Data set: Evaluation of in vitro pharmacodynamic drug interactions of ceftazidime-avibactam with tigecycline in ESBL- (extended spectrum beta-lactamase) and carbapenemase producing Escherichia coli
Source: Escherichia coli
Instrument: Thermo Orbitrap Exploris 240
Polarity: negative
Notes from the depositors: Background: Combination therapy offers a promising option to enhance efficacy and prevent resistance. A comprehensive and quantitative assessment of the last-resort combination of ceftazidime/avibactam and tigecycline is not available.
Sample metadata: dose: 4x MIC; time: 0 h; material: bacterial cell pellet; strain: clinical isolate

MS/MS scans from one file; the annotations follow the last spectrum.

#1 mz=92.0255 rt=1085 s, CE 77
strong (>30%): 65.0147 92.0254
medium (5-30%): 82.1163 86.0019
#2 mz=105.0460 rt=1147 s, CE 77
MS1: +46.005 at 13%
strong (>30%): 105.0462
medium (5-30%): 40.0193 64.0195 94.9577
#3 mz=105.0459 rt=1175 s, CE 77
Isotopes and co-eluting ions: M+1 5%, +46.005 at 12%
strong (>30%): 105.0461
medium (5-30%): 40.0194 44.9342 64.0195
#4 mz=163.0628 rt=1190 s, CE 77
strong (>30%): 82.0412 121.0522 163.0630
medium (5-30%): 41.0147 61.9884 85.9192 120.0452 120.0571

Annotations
1 (92.0255): C4H2N3-; most likely C4H3N3 as [M-H]-. No structure assigned. (p = 0.91).
Candidates for C4H3N3 [M-H]-, with the chance of each: 2-(aminomethylidene)propanedinitrile, N#CC(C#N)=CN: 14%; 1H-pyrazole-3-carbonitrile, N#Cc1cc[nH]n1: 3%; other: 83%
Annotated peaks: m/z 65.0147 C3HN2- (HCN lost); m/z 92.0254 C4H2N3- precursor
2 (105.0460): Composition C6H5N2-; not identified further.
Annotated peaks: m/z 40.0193 C2H2N- (C4H3N lost); m/z 64.0195 C4H2N- (C2H3N lost); m/z 105.0462 C6H5N2- precursor
3 (105.0459): Composition C6H5N2-; not identified further. (p = 0.99).
Annotated peaks: m/z 40.0194 C2H2N- (C4H3N lost); m/z 64.0195 C4H2N- (C2H3N lost); m/z 105.0461 C6H5N2- precursor
4 (163.0628): Best ion formula, uncertain: C7H7N4O-.
Annotated peaks: m/z 82.0412 C3H4N3- (C4H3NO lost); m/z 120.0571 C6H6N3- (HNCO lost); m/z 121.0522 C5H5N4- (C2H2O lost); m/z 163.0630 C7H7N4O- precursor
